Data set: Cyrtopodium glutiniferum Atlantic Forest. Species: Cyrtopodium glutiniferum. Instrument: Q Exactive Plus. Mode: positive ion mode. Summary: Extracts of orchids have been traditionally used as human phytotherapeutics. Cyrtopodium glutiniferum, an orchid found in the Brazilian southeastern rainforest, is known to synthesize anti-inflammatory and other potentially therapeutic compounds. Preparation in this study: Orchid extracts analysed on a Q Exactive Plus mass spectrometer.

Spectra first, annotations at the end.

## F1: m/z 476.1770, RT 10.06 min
211.097	100	C11H15O4+
57.034	34	C3H5O+
212.101	13
85.029	5	C4H5O2+
97.029	4	C5H5O2+
70.066	4
432.154	3
89.060	3
## F2: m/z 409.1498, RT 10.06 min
127.076	100	C7H11O2+
183.066	79	C9H11O4+
181.050	37	C9H9O4+
155.071	31	C8H11O3+
225.076	23	C11H13O5+
123.045	16	C7H7O2+
95.050	15	C6H7O+
208.073	14	C11H12O4+•
97.065	14	C6H9O+
226.083	9
184.069	9
165.055	8	C9H9O3+
128.079	8
125.060	7	C7H9O2+
180.078	7
140.047	6
137.060	5	C8H9O2+
409.146	5
## F3: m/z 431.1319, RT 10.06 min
431.132	100	C20H24NaO9+ precursor
206.055	61	C9H11NaO4+•
207.060	8
191.032	4	C8H8NaO4+
231.063	2
217.048	2
## F4: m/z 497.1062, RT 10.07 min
497.106	100	C20H26KO12+ precursor
269.081	28	C16H13O4+
454.179	25
226.063	10	C14H10O3+•
137.060	4	C8H9O2+
107.050	4	C7H7O+
162.068	4	C10H10O2+•
241.086	4	C10H18KO4+
453.115	3
127.033	3
317.095	3	C19H18KO2+
86.097	3
395.105	2
151.903	2
366.239	2
167.069	2
147.044	2	C9H7O2+
85.973	2
## F5: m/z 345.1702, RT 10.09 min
137.060	100	C8H9O2+
107.050	74	C7H7O+
163.076	29	C10H11O2+
133.065	18	C9H9O+
138.063	10
295.133	9
121.065	8	C8H9O+
327.097	8
151.076	7	C9H11O2+
103.055	7	C8H7+
126.092	7
328.248	7
131.050	7	C9H7O+
84.081	7
169.076	7
167.070	7	C9H11O3+
109.065	6	C7H9O+
313.118	6
## F6: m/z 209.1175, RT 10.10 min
165.128	100	C11H17O+
209.116	61	C12H17O3+ precursor
149.061	61	C9H9O2+
121.065	44	C8H9O+
106.042	41	C7H6O+•
133.101	40	C10H13+
151.112	39	C10H15O+
181.086	38	C10H13O3+
191.144	33
149.096	30	C10H13O+
83.050	30	C5H7O+
107.086	30	C8H11+
93.071	30	C7H9+
91.055	27	C7H7+
97.065	26	C6H9O+
99.081	26	C6H11O+
153.092	25	C9H13O2+
109.065	25	C7H9O+
## F7: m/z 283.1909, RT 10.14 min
167.071	100	C9H11O3+
89.060	75
210.089	67
182.094	64	C10H14O3+•
114.962	61
112.076	44
133.087	30
95.086	30	C7H11+
265.179	29
121.029	28	C7H5O2+
95.050	25	C6H7O+
209.081	25
67.055	25	C5H7+
154.063	23	C8H10O3+•
81.071	23	C6H9+
149.060	18	C9H9O2+
93.070	18	C7H9+
171.024	17
## F8: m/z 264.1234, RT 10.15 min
228.102	100	C14H14NO2+
246.113	64
95.086	55	C7H11+
139.040	48	C7H7O3+
81.070	39	C6H9+
137.096	37	C9H13O+
264.124	37	C14H18NO4+ precursor
136.076	35	C8H10NO+
140.043	34
67.055	31	C5H7+
93.070	30	C7H9+
121.029	30	C7H5O2+
173.060	28	C11H9O2+
119.086	28	C9H11+
205.086	25	C12H13O3+
145.065	25	C10H9O+
91.055	25	C7H7+
247.169	25

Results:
F1 (476.1770): Ion C20H30NO12+, likely [M+NH4]+ of C20H26O12; structure open.
Chance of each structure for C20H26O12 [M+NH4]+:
  CCC(=O)c1cc(OC)c(OC2OC(COC(=O)CC(=O)O)C(O)C(O)C2O)c(OC)c1 (in silico), p=16%
  none of these, p=84%
F2 (409.1498): Ion C20H25O9+, likely [M+H]+ of C20H24O9; structure open.
Chance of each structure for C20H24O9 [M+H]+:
  COc1cc(C(=O)C(CO)Oc2c(OC)cc(CO)cc2OC)cc(OC)c1O (in silico), p=11%
  none of these, p=89%
F3 (431.1319): Ion C20H24NaO9+, likely [M+Na]+ of C20H24O9; structure open. Estimated probability 0.99.
Chance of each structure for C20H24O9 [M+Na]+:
  COc1cc(C(=O)C(CO)Oc2c(OC)cc(CO)cc2OC)cc(OC)c1O (in silico), p=14%
  none of these, p=86%
F4 (497.1062): Ion C20H26KO12+, likely [M+K]+ of C20H26O12; structure open. This ion alone may not settle the call.
F5 (345.1702): Ion C20H25O5+, likely [M+H]+ of C20H24O5; structure open.
F6 (209.1175): Ion formula C12H17O3+; adduct and structure open.
F7 (283.1909): Ion C16H27O4+, likely [M+H]+ of C16H26O4; structure open.
F8 (264.1234): Ion formula C14H18NO4+; adduct and structure open.
